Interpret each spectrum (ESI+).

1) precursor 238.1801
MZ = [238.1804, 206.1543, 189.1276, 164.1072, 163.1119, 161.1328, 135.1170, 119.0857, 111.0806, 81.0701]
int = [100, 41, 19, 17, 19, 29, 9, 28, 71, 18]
annotation = ["C14H24NO2+ (precursor)", "C13H20NO+ (CH4O lost)", "C13H17O+ (CH7NO lost)", "C10H14NO+ (C4H10O lost)", "C11H15O+ (C3H9NO lost)", "C12H17+ (C2H7NO2 lost)", "C10H15+", "C9H11+", "C7H11O+", "C6H9+"]
-> Composition C14H24NO2+; not identified further. Elutes at 520 s.

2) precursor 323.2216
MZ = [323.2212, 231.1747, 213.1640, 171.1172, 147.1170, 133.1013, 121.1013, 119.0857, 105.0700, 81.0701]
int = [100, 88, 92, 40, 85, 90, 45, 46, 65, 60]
annotation = ["C19H31O4+ (precursor)", "C16H23O+ (C3H8O3 lost)", "C16H21+", "C13H15+", "C11H15+", "C10H13+", "C9H13+", "C9H11+", "C8H9+", "C6H9+"]
-> Level 3: related to the [M+H]+ ion of Normethandrone, CC1(O)CCC2C3CCC4=CC(=O)CCC4C3CCC21C, with +H2O2 (+34.0055 Da). So [M+H]+ of C19H30O4. The formula is firmer than the structure. Elutes at 522 s.

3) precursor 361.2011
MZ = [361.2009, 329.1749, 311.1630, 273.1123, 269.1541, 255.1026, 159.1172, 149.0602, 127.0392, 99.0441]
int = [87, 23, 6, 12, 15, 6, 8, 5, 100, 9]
annotation = ["C21H29O5+ (precursor)", "C20H25O4+ (CH4O lost)", "", "C16H17O4+ (C5H12O lost)", "C18H21O2+ (C3H8O3 lost)", "", "C12H15+", "C9H9O2+", "C6H7O3+", "C5H7O2+"]
-> Composition C21H29O5+; not identified further. Elutes at 526 s.

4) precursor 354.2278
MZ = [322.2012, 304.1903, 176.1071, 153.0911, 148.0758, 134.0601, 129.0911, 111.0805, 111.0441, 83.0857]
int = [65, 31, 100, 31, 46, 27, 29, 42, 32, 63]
annotation = ["C18H28NO4+ (CH4O lost)", "C18H26NO3+ (CH6O2 lost)", "C11H14NO+", "C9H13O2+", "C9H10NO+", "C8H8NO+", "C7H13O2+", "C7H11O+", "C6H7O2+", "C6H11+"]
-> Composition C19H32NO5+; not identified further. Elutes at 528 s.

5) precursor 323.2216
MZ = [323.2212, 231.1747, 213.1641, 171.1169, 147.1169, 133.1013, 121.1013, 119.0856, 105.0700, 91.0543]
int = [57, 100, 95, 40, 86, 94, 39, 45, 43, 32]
annotation = ["C19H31O4+ (precursor)", "C16H23O+ (C3H8O3 lost)", "C16H21+", "C13H15+", "C11H15+", "C10H13+", "C9H13+", "C9H11+", "C8H9+", "C7H7+"]
-> Composition C19H31O4+; not identified further. Elutes at 531 s.

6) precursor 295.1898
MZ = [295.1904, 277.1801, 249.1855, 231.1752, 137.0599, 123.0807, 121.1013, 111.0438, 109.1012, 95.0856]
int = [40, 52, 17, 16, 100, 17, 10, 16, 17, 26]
annotation = ["C17H27O4+ (precursor)", "C17H25O3+ (H2O lost)", "C16H25O2+ (CH2O2 lost)", "C16H23O+ (CH2O2 + H2O lost)", "C8H9O2+", "C8H11O+", "C9H13+", "C6H7O2+", "C8H13+", "C7H11+"]
-> Composition C17H27O4+; not identified further. Elutes at 535 s.

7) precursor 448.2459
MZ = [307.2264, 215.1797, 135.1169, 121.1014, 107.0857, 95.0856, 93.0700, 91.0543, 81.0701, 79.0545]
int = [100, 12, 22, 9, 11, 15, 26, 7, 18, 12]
annotation = ["C19H31O3+", "C16H23+", "C10H15+", "C9H13+", "C8H11+", "C7H11+", "C7H9+", "C7H7+", "C6H9+", "C6H7+"]
-> Level 3: LPE 16:3 | C21H38NO7P | [M+H]+. Elutes at 538 s.

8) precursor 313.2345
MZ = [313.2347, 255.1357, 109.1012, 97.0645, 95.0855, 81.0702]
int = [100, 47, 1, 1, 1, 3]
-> No annotation. Elutes at 545 s.

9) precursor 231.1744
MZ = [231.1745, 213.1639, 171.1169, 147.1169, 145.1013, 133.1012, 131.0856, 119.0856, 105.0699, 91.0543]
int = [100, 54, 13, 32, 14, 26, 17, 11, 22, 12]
annotation = ["C16H23O+ (precursor)", "C16H21+ (H2O lost)", "C13H15+ (C3H8O lost)", "C11H15+ (C5H8O lost)", "C11H13+ (C5H10O lost)", "C10H13+ (C6H10O lost)", "C10H11+", "C9H11+", "C8H9+", "C7H7+"]
-> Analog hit: 5-hydroxyculmorin | CC1(C)C(O)CCC2(C)C3C(O)CC2(C)C(O)C31 | [M+H-2H2O]+ | delta +12.0000 | +C. That gives C16H23O+. The scaffold is a hypothesis. Elutes at 550 s.

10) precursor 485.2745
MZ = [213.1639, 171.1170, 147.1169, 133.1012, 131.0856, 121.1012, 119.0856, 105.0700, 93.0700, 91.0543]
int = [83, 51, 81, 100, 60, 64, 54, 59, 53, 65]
annotation = ["C16H21+", "C13H15+", "C11H15+", "C10H13+", "C10H11+", "C9H13+", "C9H11+", "C8H9+", "C7H9+", "C7H7+"]
-> Composition C25H41O9+; not identified further. Elutes at 551 s.

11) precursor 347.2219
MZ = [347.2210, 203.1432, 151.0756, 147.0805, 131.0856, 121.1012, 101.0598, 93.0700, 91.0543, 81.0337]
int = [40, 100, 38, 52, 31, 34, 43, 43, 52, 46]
annotation = ["C21H31O4+ (precursor)", "C14H19O+", "C9H11O2+", "C10H11O+", "C10H11+", "C9H13+", "C5H9O2+", "C7H9+", "C7H7+", "C5H5O+"]
-> Composition C21H31O4+; not identified further. Elutes at 554 s.

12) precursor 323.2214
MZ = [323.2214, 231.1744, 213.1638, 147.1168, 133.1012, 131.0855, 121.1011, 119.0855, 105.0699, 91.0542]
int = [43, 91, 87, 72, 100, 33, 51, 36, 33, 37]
annotation = ["C19H31O4+ (precursor)", "", "C16H21+", "C11H15+", "C10H13+", "C10H11+", "C9H13+", "C9H11+", "C8H9+", "C7H7+"]
-> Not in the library, but it fragments like Dihydrotestosterone (CC12CCC3C(CCC4CC(=O)CCC43C)C1CCC2O) offset by +31.9898 = +O2. Formula C19H30O4, [M+H]+. The formula is firmer than the structure. Elutes at 558 s.

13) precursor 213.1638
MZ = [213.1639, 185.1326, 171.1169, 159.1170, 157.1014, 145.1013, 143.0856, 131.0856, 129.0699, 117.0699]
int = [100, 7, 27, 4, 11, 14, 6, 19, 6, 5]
annotation = ["C16H21+ (precursor)", "C14H17+ (C2H4 lost)", "C13H15+ (C3H6 lost)", "C12H15+ (C4H6 lost)", "C12H13+ (C4H8 lost)", "C11H13+ (C5H8 lost)", "C11H11+ (C5H10 lost)", "C10H11+ (C6H10 lost)", "C10H9+ (C6H12 lost)", "C9H9+ (C7H12 lost)"]
-> Composition C16H21+; not identified further. Elutes at 559 s.

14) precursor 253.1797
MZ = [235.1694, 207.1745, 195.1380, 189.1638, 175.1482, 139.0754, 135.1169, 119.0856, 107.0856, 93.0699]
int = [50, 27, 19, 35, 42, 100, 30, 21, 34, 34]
annotation = ["C15H23O2+ (H2O lost)", "C14H23O+ (CH2O2 lost)", "C12H19O2+ (C3H6O lost)", "C14H21+ (CH2O2 + H2O lost)", "C13H19+ (C2H6O3 lost)", "C8H11O2+", "C10H15+", "C9H11+", "C8H11+", "C7H9+"]
-> C15H25O3+; most likely C15H24O3 as [M+H]+. No structure assigned. Elutes at 561 s.

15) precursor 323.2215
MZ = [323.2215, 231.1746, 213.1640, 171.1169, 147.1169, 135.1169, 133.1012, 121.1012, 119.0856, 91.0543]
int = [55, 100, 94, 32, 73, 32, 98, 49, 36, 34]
annotation = ["C19H31O4+ (precursor)", "C16H23O+ (C3H8O3 lost)", "C16H21+", "C13H15+", "C11H15+", "C10H15+", "C10H13+", "C9H13+", "C9H11+", "C7H7+"]
-> Composition C19H31O4+; not identified further. Elutes at 564 s.

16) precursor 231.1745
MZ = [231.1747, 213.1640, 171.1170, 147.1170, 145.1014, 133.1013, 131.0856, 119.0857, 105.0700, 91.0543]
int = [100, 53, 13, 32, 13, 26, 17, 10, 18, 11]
annotation = ["C16H23O+ (precursor)", "C16H21+ (H2O lost)", "C13H15+ (C3H8O lost)", "C11H15+ (C5H8O lost)", "C11H13+ (C5H10O lost)", "C10H13+ (C6H10O lost)", "C10H11+", "C9H11+", "C8H9+", "C7H7+"]
-> Composition C16H23O+; not identified further. Elutes at 565 s.

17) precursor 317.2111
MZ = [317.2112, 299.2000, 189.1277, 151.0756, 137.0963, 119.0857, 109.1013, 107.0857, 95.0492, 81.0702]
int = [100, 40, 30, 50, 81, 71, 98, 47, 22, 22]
annotation = ["C20H29O3+ (precursor)", "C20H27O2+ (H2O lost)", "", "", "C9H13O+", "C9H11+", "C8H13+", "C8H11+", "", "C6H9+"]
-> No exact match. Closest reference: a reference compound, CC1=C(CCC(C)CC(=O)O)C2(C)CCCC(C)(C)C2C(=O)C1 ([M+H]+ 321.2424), shifted by -4.0313 (-H4). So [M+H]+ of C20H28O3. The formula is firmer than the structure. Elutes at 569 s.

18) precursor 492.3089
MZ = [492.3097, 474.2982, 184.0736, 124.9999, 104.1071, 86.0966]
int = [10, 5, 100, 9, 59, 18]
annotation = ["C24H47NO7P+ (precursor)", "C24H45NO6P+ (H2O lost)", "C5H15NO4P+", "C2H6O4P+", "C5H14NO+", "C5H12N+"]
-> LPC 16:2, C24H46NO7P, [M+H]+; lysophosphatidylcholine by its class-specific fragments. Elutes at 570 s.

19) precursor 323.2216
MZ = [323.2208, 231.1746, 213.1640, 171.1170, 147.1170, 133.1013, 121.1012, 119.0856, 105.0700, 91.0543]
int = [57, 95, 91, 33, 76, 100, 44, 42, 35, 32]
annotation = ["C19H31O4+ (precursor)", "C16H23O+ (C3H8O3 lost)", "C16H21+", "C13H15+", "C11H15+", "C10H13+", "C9H13+", "C9H11+", "C8H9+", "C7H7+"]
-> Composition C19H31O4+; not identified further. Elutes at 571 s.

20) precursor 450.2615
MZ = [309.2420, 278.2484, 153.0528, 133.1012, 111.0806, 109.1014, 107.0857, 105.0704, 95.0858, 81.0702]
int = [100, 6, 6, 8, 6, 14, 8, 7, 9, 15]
annotation = ["C19H33O3+", "C18H32NO+", "", "C10H13+", "C7H11O+", "C8H13+", "C8H11+", "C8H9+", "C7H11+", "C6H9+"]
-> [M+H]+ of LPE 16:2, C21H40NO7P (rule-based lipid annotation). Elutes at 575 s.

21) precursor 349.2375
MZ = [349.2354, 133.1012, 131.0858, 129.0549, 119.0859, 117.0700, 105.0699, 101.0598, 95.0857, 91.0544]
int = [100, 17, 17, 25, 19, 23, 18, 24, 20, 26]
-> No annotation. Elutes at 585 s.

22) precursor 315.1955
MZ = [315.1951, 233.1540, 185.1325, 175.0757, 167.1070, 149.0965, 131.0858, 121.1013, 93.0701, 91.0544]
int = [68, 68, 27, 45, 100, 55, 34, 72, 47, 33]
annotation = ["C20H27O3+ (precursor)", "C15H21O2+ (C5H6O lost)", "C14H17+", "C11H11O2+", "C10H15O2+", "C10H13O+", "C10H11+", "C9H13+", "C7H9+", "C7H7+"]
-> Composition C20H27O3+; not identified further. Elutes at 587 s.

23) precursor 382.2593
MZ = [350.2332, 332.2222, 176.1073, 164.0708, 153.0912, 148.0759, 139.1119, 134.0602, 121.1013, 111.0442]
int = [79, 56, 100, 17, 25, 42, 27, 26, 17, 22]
annotation = ["C20H32NO4+ (CH4O lost)", "C20H30NO3+ (CH6O2 lost)", "C11H14NO+", "C9H10NO2+", "C9H13O2+", "C9H10NO+", "C9H15O+", "C8H8NO+", "C9H13+", "C6H7O2+"]
-> Composition C21H36NO5+; not identified further. Elutes at 590 s.

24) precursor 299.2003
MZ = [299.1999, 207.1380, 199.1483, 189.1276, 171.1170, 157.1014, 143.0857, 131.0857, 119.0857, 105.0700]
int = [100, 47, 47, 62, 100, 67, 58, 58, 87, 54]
annotation = ["C20H27O2+ (precursor)", "C13H19O2+ (C7H8 lost)", "C15H19+", "C13H17O+", "C13H15+", "C12H13+", "C11H11+", "C10H11+", "C9H11+", "C8H9+"]
-> Composition C20H27O2+; not identified further. Elutes at 592 s.

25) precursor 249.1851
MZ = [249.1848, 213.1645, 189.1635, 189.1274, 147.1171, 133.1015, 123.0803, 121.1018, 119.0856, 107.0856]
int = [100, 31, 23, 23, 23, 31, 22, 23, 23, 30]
annotation = ["C16H25O2+ (precursor)", "C16H21+ (2 H2O lost)", "C14H21+ (C2H4O2 lost)", "C13H17O+ (C3H8O lost)", "C11H15+", "C10H13+", "C8H11O+", "C9H13+", "C9H11+", "C8H11+"]
-> Composition C16H25O2+; not identified further. Elutes at 596 s.

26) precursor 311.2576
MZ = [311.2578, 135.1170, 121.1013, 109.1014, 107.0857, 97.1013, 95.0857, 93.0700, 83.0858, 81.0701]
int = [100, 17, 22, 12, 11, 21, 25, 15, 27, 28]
annotation = ["C19H35O3+ (precursor)", "C10H15+", "C9H13+", "C8H13+", "C8H11+", "C7H13+", "C7H11+", "C7H9+", "C6H11+", "C6H9+"]
-> Composition C19H35O3+; not identified further. Class: Glycerolipids. Elutes at 596 s.

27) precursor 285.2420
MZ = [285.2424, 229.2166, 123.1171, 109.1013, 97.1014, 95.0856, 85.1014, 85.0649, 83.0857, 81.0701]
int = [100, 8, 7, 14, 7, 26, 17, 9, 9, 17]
annotation = ["C17H33O3+ (precursor)", "C14H29O2+ (C3H4O lost)", "C9H15+", "C8H13+", "C7H13+", "C7H11+", "C6H13+", "C5H9O+", "C6H11+", "C6H9+"]
-> Composition C17H33O3+; not identified further. Elutes at 599 s.

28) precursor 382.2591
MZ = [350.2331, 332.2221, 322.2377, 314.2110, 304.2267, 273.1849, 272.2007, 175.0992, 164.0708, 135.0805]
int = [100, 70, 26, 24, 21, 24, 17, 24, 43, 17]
annotation = ["C20H32NO4+ (CH4O lost)", "C20H30NO3+ (CH6O2 lost)", "C19H32NO3+ (C2H4O2 lost)", "C20H28NO2+ (CH8O3 lost)", "C19H30NO2+ (C2H6O3 lost)", "C18H25O2+", "C18H26NO+", "C11H13NO+•", "C9H10NO2+", "C9H11O+"]
-> Composition C21H36NO5+; not identified further. Elutes at 600 s.

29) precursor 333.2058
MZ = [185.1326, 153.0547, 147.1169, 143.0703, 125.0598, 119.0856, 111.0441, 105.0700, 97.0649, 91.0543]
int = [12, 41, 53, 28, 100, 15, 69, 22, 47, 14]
annotation = ["C14H17+", "C8H9O3+", "C11H15+", "C7H11O3+", "C7H9O2+", "C9H11+", "C6H7O2+", "C8H9+", "C6H9O+", "C7H7+"]
-> C20H29O4+; most likely C20H28O4 as [M+H]+. No structure assigned. Elutes at 601 s.

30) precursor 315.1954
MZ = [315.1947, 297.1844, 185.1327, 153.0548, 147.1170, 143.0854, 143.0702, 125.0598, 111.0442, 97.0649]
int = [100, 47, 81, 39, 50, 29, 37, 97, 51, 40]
annotation = ["C20H27O3+ (precursor)", "C20H25O2+ (H2O lost)", "C14H17+", "C8H9O3+", "C11H15+", "C11H11+", "C7H11O3+", "C7H9O2+", "C6H7O2+", "C6H9O+"]
-> Composition C20H27O3+; not identified further. Elutes at 603 s.

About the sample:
Sample origin: Pseudo-nitzschia hasleana
MS platform: Q-Exactive
Preparation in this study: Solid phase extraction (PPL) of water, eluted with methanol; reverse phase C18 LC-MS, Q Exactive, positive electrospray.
Sample metadata: extract: filtered (DOM); material: culture dissolved organic matter
Study: Pseudonitzschia Metabolomes
